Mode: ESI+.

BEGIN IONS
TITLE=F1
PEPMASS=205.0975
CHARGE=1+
118.0652 9 C8H8N+ (C3H5NO2 lost)
132.0808 4 C9H10N+ (C2H3NO2 lost)
144.0807 12 C10H10N+ (CH3NO2 lost)
146.0599 71 C9H8NO+ (C2H5NO lost)
159.0916 8 C10H11N2+ (CH2O2 lost)
170.0599 4 C11H8NO+ (H2O + NH3 lost)
188.0704 100 C11H10NO2+ (NH3 lost)
END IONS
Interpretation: C11H12N2O2, seen as [M+H]+. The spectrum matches Tryptophan, NC(Cc1c[nH]c2ccccc12)C(=O)O (MSI level 2). The isomer O=C(O)CNCc1c[nH]c2ccccc12 fits about as well. Belongs to Organoheterocyclic compounds / Indoles and derivatives. tR 1.7 min.

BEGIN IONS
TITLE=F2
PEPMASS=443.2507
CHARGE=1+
86.0971 14 C5H12N+
185.1649 12 C10H21N2O+
201.1233 4
213.1601 3
215.1391 44 C10H19N2O3+
229.1187 3
231.0975 100 C9H15N2O5+
END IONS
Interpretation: C20H35N4O7+; most likely C20H34N4O7 as [M+H]+. No structure assigned. tR 1.5 min.
Possible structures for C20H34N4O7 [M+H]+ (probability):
CCC(C)C(N)C(=O)NC(C(=O)N1CCCC1C(=O)NC(CC(=O)O)C(=O)O)C(C)C (in silico): 0.07
CC(C)CC(N)C(=O)NC(C(=O)N1CCCC1C(=O)NC(CC(=O)O)C(=O)O)C(C)C (in silico): 0.06
none of these: 0.87

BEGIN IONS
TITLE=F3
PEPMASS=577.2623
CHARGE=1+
76.9550 2
76.9604 4
76.9645 3
76.9682 2
86.0608 13 C4H8NO+
127.0867 7 C6H11N2O+
136.0759 6 C8H10NO+
143.0816 10 C6H11N2O2+
155.0815 10 C7H11N2O2+
171.0767 15 C7H11N2O3+
187.1079 100 C8H15N2O3+
193.0973 7 C10H13N2O2+
221.0914 2
244.1292 12 C10H18N3O4+
268.1283 2
307.7935 2
307.8351 6
307.8706 6
357.1769 71 C15H25N4O6+
END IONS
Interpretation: C26H37N6O9+; most likely C26H36N6O9 as [M+H]+. No structure assigned. Likely class: Carboxylic acids and derivatives. tR 1.7 min.
Possible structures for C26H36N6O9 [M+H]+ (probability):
CC(NC(=O)C1CCCN1C(=O)CNC(=O)C1CC(O)CN1C(=O)C(Cc1ccc(O)cc1)NC(=O)CN)C(=O)O (in silico): 0.16
none of these: 0.84

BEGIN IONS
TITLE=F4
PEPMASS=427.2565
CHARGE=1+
84.0456 3
86.0604 5 C4H8NO+
86.0969 32 C5H12N+
98.0606 20 C5H8NO+
126.0551 23 C6H8NO2+
127.0870 9 C6H11N2O+
166.0006 3
177.1026 6 C10H13N2O+
183.1493 88 C10H19N2O+
189.0897 3
195.1128 6 C10H15N2O2+
199.1079 6 C9H15N2O3+
211.1440 74 C11H19N2O2+
213.1238 3
217.1184 100 C9H17N2O4+
314.1709 94 C14H24N3O5+
340.7442 3
427.2560 29 precursor
END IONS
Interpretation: C20H35N4O6+; most likely C20H34N4O6 as [M+H]+. No structure assigned. Likely class: Polypeptides. tR 1.3 min.
Possible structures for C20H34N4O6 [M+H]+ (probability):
CC(C)CC(N)C(=O)N1CCCC1C(=O)N1CCCC1C(=O)NC(C(=O)O)C(C)O (in silico): 0.12
CCC(C)C(N)C(=O)N1CCCC1C(=O)N1CCCC1C(=O)NC(C(=O)O)C(C)O (in silico): 0.08
none of these: 0.80

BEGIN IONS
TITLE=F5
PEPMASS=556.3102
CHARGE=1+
91.9252 2
100.0166 3
101.0716 6 C4H9N2O+
102.9085 2
113.1390 2
115.0871 3
127.0867 27 C6H11N2O+
129.1025 16 C6H13N2O+
130.0505 8 C5H8NO3+
147.0766 35 C5H11N2O3+
152.8836 3
155.0815 26 C7H11N2O2+
157.0980 8 C7H13N2O2+
168.0660 3
205.7601 2
211.1444 4 C11H19N2O2+
227.1034 9 C10H15N2O4+
244.1293 100 C10H18N3O4+
256.1672 3
283.1411 3
284.1242 3
301.1503 49
400.2179 22
556.3074 10 precursor
END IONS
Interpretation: C24H42N7O8+; most likely C24H41N7O8 as [M+H]+. No structure assigned. tR 1.5 min.

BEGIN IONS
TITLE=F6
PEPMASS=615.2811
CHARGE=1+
76.9636 5
76.9673 5
84.0451 3
84.0814 11 C5H10N+
104.0530 4
129.1024 23 C6H13N2O+
133.0317 4
150.0585 15 C5H12NO2S+
153.1031 3
181.0975 6 C9H13N2O2+
195.1126 6 C10H15N2O2+
205.0971 5 C11H13N2O2+
209.0922 9 C10H13N2O3+
222.1236 11 C11H16N3O2+
240.1358 14 C13H20O4+•
247.0863 6
247.1113 100 C10H19N2O3S+
262.0592 3
286.1391 6
303.9305 3
307.8317 6
307.8650 10
307.8948 5
323.1699 4 C14H27O8+
351.1653 9 C15H27O9+
358.1414 4
369.1755 13
386.4416 4
451.9606 3
552.1506 3
615.2819 32 precursor
END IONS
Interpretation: C26H43N6O9S+; most likely C26H42N6O9S as [M+H]+. No structure assigned. Likely class: Polypeptides. tR 1.7 min.
Possible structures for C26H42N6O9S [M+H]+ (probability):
CSCCC(NC(=O)C1CCCN1C(=O)C(CCC(=O)O)NC(=O)C(CCCCN)NC(=O)C1CCC(=O)N1)C(=O)O (in silico): 0.23
none of these: 0.77

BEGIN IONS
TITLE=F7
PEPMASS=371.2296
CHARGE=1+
76.9621 2
76.9667 2
127.0869 22 C6H11N2O+
129.1023 3
155.0817 23 C7H11N2O2+
157.0970 4 C7H13N2O2+
169.1335 6 C9H17N2O+
215.1391 100 C10H19N2O3+
226.1550 3
254.1495 6
272.1607 16 C12H22N3O4+ (C5H9NO lost)
307.8260 4
307.8619 6
307.8923 3
325.2230 3
371.2288 6 precursor
END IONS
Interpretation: C17H31N4O5+; most likely C17H30N4O5 as [M+H]+. No structure assigned. Likely class: Polypeptides. tR 1.7 min.
Possible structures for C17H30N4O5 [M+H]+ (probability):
CC(C)C(N)C(=O)NCC(=O)N1CCCC1C(=O)NC(C(=O)O)C(C)C (in silico): 0.22
none of these: 0.78

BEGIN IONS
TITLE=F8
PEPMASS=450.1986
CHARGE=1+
86.0606 61 C4H8NO+
86.0970 3
120.0811 13 C8H10N+
127.0867 3
133.0609 3
143.0816 14 C6H11N2O2+
171.0765 24 C7H11N2O3+
177.1022 11 C10H13N2O+
246.1084 100 C9H16N3O5+
END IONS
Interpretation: Ion formula C20H28N5O7+; adduct and structure open. tR 1.4 min.

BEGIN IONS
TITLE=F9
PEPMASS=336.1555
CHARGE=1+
86.0607 17 C4H8NO+
120.0811 38 C8H10N+
132.0657 100 C5H10NO3+
177.1024 40 C10H13N2O+
205.0972 6 C11H13N2O2+
END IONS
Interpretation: Ion formula C16H22N3O5+; adduct and structure open. Likely class: Carboxylic acids and derivatives. Possibly formed in the source. tR 1.5 min.

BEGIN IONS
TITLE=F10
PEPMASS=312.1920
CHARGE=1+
76.9616 2
76.9653 3
84.9606 4
86.0605 5 C4H8NO+
116.0708 36 C5H10NO2+
138.9689 2
153.1044 2
169.1336 100 C9H17N2O+
197.1286 63 C10H17N2O2+
215.1384 6
271.0597 4
307.7901 3
307.8275 4
307.8568 5
307.8858 4
312.1911 6 precursor
END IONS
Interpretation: C15H26N3O4+; most likely C15H25N3O4 as [M+H]+. No structure assigned. Likely class: Carboxylic acids and derivatives. tR 1.1 min.
Possible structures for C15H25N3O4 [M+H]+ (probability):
Pro-Val-Pro, CC(C)C(NC(=O)C1CCCN1)C(=O)N1CCCC1C(=O)O: 0.48
Val-pro-pro, CC(C)C(N)C(=O)N1CCCC1C(=O)N1CCCC1C(=O)O: 0.11
none of these: 0.41

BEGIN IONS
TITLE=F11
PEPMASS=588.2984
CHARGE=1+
76.9555 3
76.9593 3
84.0454 3
86.0194 3
86.0606 23 C4H8NO+
86.0969 29 C5H12N+
101.9760 2
111.9752 2
130.0499 14 C5H8NO3+
131.0829 4
143.0815 22 C6H11N2O2+
143.1178 3
147.0765 42 C5H11N2O3+
171.0765 93 C7H11N2O3+
184.0779 3
188.1038 7 C7H14N3O3+
197.0161 3
243.1341 4
256.1665 7 C12H22N3O3+
260.1618 14
284.1604 32 C13H22N3O4+
293.6875 3
307.8015 3
307.8327 6
307.8621 5
307.8940 2
396.2270 3
412.2188 3
413.2030 3
424.2192 13
430.1714 6 C19H28NO10+
430.2296 100 C18H32N5O7+
430.2865 5
442.2299 10 C19H32N5O7+
570.2875 13
588.2930 7 precursor
END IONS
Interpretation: C24H42N7O10+; most likely C24H41N7O10 as [M+H]+. No structure assigned. Likely class: Carboxylic acids and derivatives. tR 1.3 min.

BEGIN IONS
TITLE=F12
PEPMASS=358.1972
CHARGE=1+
76.9610 4
76.9647 6
76.9686 3
84.0450 13 C4H6NO+
86.0969 14 C5H12N+
98.0603 4 C5H8NO+
102.0553 4
116.0709 100 C5H10NO2+
162.0773 6 C6H12NO4+
162.9875 4
169.1335 15 C9H17N2O+
170.1174 11 C9H16NO2+
179.0394 3
183.1132 26 C9H15N2O2+
183.1495 10 C10H19N2O+
197.1290 6 C10H17N2O2+
201.1246 4
211.1437 6 C11H19N2O2+
215.1390 71 C10H19N2O3+
225.0150 4
241.1179 9 C11H17N2O4+
243.1335 36 C11H19N2O4+
245.1132 96 C10H17N2O5+
245.1369 7
255.7465 3
297.3044 3
307.8240 6
307.8547 8
307.8839 5
358.1973 19 precursor
END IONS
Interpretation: C16H28N3O6+; most likely C16H27N3O6 as [M+H]+. No structure assigned. tR 1.2 min.
Possible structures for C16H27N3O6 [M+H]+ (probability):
Ile-Glu-Pro, CCC(C)C(N)C(=O)NC(CCC(=O)O)C(=O)N1CCCC1C(=O)O: 0.07
Leu-Glu-Pro, CC(C)CC(N)C(=O)NC(CCC(=O)O)C(=O)N1CCCC1C(=O)O: 0.06
none of these: 0.87

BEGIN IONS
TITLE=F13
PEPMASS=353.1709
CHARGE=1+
91.0547 2
103.0395 4 C4H7O3+
116.0709 7 C5H10NO2+
119.0495 3
136.0758 29 C8H10NO+
147.0442 3
172.0971 3
190.1075 100 C8H16NO4+
261.1244 3
335.1604 5 C17H23N2O5+ (H2O lost)
353.1712 33 precursor
END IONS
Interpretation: C17H25N2O6+; most likely C17H24N2O6 as [M+H]+. No structure assigned. Likely class: Carboxylic acids and derivatives. tR 1.5 min.
Possible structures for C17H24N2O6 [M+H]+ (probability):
NC(Cc1ccc(O)cc1)C(=O)N1CCCC1C(=O)OCC(O)CO (in silico): 0.22
none of these: 0.78

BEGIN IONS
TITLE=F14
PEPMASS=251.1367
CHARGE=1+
76.9648 4
76.9685 3
86.0971 2 C5H12N+
138.0526 29 C5H9NNaO2+
146.0602 11 C9H8NO+
147.0403 3
154.0839 29 C6H13NNaO2+ (C5H7NO lost)
251.1367 100 precursor
END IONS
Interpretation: C11H20N2NaO3+; most likely C11H20N2O3 as [M+Na]+. No structure assigned. Likely class: Carboxylic acids and derivatives. tR 1.2 min.

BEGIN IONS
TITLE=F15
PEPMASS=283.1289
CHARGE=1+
76.9589 3
83.0861 4 C6H11+
84.0451 8 C4H6NO+
86.0604 2
89.0602 2
93.0701 3
95.0860 4
121.1013 3
135.1169 4
181.0973 70 C9H13N2O2+
209.0922 100 C10H13N2O3+ (C3H6O2 lost)
211.9440 2
247.2423 4
283.1281 13 precursor
END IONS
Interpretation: Ion formula C13H19N2O5+; adduct and structure open. Likely class: Carboxylic acids and derivatives. tR 1.4 min.

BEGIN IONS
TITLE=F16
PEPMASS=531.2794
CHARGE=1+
76.9584 3
76.9623 3
84.0450 4 C4H6NO+
86.0606 35 C4H8NO+
86.0970 8 C5H12N+
130.0498 2
143.0817 21 C6H11N2O2+
143.1180 15 C7H15N2O+
159.0765 12 C6H11N2O3+
171.0764 38 C7H11N2O3+
173.0923 41 C7H13N2O3+
175.8803 2
189.0874 4
191.1026 20 C7H15N2O4+
226.1191 5 C10H16N3O3+
228.0979 4
230.1134 23 C9H16N3O4+
234.7353 2
244.1297 3
248.1261 5
254.1139 4
272.1241 36 C11H18N3O5+
307.8140 3
307.8445 5
307.8735 4
307.9219 3
343.1221 4
343.1613 52 C14H23N4O6+
361.1269 5
361.1720 100 C14H25N4O7+
414.2369 4
442.2257 5
END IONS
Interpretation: C22H39N6O9+; most likely C22H38N6O9 as [M+H]+. No structure assigned. Likely class: Carboxylic acids and derivatives. tR 1.5 min.

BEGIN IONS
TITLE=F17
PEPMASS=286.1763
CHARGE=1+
86.0970 4 C5H12N+
127.0868 100 C6H11N2O+
128.0706 2
132.1018 2
155.0815 59 C7H11N2O2+
183.1493 2
229.1546 20 C11H21N2O3+ (C2H3NO lost)
268.1658 2
269.1494 5 C13H21N2O4+ (NH3 lost)
286.1760 13 precursor
END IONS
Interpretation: C13H24N3O4+; most likely C13H23N3O4 as [M+H]+. No structure assigned. Likely class: Polypeptides. tR 1.5 min.
Possible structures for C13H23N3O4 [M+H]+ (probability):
Gly-Pro-Leu, CC(C)CC(NC(=O)C1CCCN1C(=O)CN)C(=O)O: 0.23
Gly-Pro-Ile, CCC(C)C(NC(=O)C1CCCN1C(=O)CN)C(=O)O: 0.19
none of these: 0.58

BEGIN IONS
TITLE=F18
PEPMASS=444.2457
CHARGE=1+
86.0609 2
86.0970 20 C5H12N+
127.0867 39 C6H11N2O+
130.0500 7 C5H8NO3+
132.0653 2
147.0764 31 C5H11N2O3+
155.0815 36 C7H11N2O2+
157.1336 18 C8H17N2O+
173.0558 3
173.1285 12 C8H17N2O2+
181.0969 4
185.1284 6 C9H17N2O2+
203.1026 40 C8H15N2O4+
226.1189 2
227.1025 7 C10H15N2O4+
242.1133 21 C10H16N3O4+
244.1292 100 C10H18N3O4+
260.1241 54 C10H18N3O5+
383.1919 6
426.2337 4
444.2455 7 precursor
END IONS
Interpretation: C19H34N5O7+; most likely C19H33N5O7 as [M+H]+. No structure assigned. Likely class: Polypeptides. tR 1.3 min.

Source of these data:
Species: Pseudomonas sp.
Acquired on: Q-Exactive
Strain: SBMP6
Dataset: Non-targted MS/MS Natural Product Screening of Pseudomonas strains
Accession: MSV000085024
